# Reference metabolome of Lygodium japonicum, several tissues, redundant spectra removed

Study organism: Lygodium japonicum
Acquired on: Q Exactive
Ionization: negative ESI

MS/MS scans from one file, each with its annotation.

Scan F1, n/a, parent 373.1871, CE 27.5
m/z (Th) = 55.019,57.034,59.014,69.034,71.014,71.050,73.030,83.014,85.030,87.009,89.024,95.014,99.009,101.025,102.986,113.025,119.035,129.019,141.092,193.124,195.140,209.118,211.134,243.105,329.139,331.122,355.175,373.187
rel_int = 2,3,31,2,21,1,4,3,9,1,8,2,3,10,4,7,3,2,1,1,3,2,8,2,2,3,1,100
assignment = C3H3O-,C3H5O-,C2H3O2-,-,C3H3O2-,-,C3H5O2-,C4H3O2-,C4H5O2-,C3H3O3-,C3H5O3-,C5H3O2-,-,C4H5O3-,-,C5H5O3-,C4H7O4-,-,-,C12H17O2-,-,-,C12H19O3-,-,-,-,-,C18H29O8- precursor
ID: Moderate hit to 2-[2-[(Z)-pent-2-enyl]-3-[3,4,5-trihydroxy-6-(hydroxymethyl)oxan-2-yl]oxycyclopentyl]acetic acid, CCC=CCC1C(CC(=O)O)CCC1OC1OC(CO)C(O)C(O)C1O; C18H30O8 as [M-H]-. The formula is firmer than the structure. (Lipids and lipid-like molecules > Fatty Acyls)

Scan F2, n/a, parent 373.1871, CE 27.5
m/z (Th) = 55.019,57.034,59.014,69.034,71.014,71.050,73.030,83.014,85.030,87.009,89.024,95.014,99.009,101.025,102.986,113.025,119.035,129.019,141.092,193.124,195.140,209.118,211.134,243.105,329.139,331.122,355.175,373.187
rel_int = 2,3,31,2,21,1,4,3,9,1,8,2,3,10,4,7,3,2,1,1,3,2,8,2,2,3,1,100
assignment = C3H3O-,C3H5O-,C2H3O2-,-,C3H3O2-,-,C3H5O2-,C4H3O2-,C4H5O2-,C3H3O3-,C3H5O3-,C5H3O2-,-,C4H5O3-,-,C5H5O3-,C4H7O4-,-,-,C12H17O2-,-,-,C12H19O3-,-,-,-,-,C18H29O8- precursor
ID: Tentative: 2-[2-[(Z)-pent-2-enyl]-3-[3,4,5-trihydroxy-6-(hydroxymethyl)oxan-2-yl]oxycyclopentyl]acetic acid (C18H30O8, [M-H]-), CCC=CCC1C(CC(=O)O)CCC1OC1OC(CO)C(O)C(O)C1O, or a close isomer. (Fatty Acyls)

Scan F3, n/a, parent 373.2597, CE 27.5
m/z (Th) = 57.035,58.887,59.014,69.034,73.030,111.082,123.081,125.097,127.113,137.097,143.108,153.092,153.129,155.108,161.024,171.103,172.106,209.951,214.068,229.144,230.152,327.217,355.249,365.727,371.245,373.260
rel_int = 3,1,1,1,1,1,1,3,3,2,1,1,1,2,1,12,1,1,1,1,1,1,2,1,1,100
assignment = C3H5O-,-,C2H3O2-,C4H5O-,C3H5O2-,C7H11O-,C8H11O-,C8H13O-,C8H15O-,C9H13O-,C8H15O2-,C9H13O2-,C10H17O-,C9H15O2-,-,C9H15O3-,-,-,-,C12H21O4-,-,-,C20H35O5- (H2O lost),-,-,C20H37O6- precursor
ID: Likely formula C20H38O6 ([M-H]-, ion C20H37O6-). (p = 0.98)

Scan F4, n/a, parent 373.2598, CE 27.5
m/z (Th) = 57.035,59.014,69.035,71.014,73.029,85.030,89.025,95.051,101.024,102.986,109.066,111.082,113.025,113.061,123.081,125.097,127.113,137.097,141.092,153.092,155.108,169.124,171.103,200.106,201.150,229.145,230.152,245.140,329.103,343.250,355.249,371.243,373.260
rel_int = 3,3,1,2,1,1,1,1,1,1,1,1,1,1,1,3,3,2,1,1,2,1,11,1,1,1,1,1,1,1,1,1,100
assignment = C3H5O-,C2H3O2-,C4H5O-,C3H3O2-,C3H5O2-,C4H5O2-,C3H5O3-,C6H7O-,C4H5O3-,-,C7H9O-,C7H11O-,C5H5O3-,C6H9O2-,C8H11O-,C8H13O-,C8H15O-,C9H13O-,C8H13O2-,C9H13O2-,C9H15O2-,C10H17O2-,C9H15O3-,-,C11H21O3-,C12H21O4-,-,C12H21O5-,-,C19H35O5- (CH2O lost),C20H35O5- (H2O lost),-,C20H37O6- precursor
ID: Likely formula C20H38O6 ([M-H]-, ion C20H37O6-). (p = 0.98)

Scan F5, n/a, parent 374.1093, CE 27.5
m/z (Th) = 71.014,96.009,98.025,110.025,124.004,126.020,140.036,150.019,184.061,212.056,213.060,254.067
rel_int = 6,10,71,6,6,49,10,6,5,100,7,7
assignment = C3H3O2-,C4H2NO2-,C4H4NO2-,C5H4NO2-,-,C5H4NO3-,C6H6NO3-,C7H4NO3-,C8H10NO4-,C9H10NO5-,-,C11H12NO6-
ID: Likely formula C15H21NO10 ([M-H]-, ion C15H20NO10-). (p = 0.94)
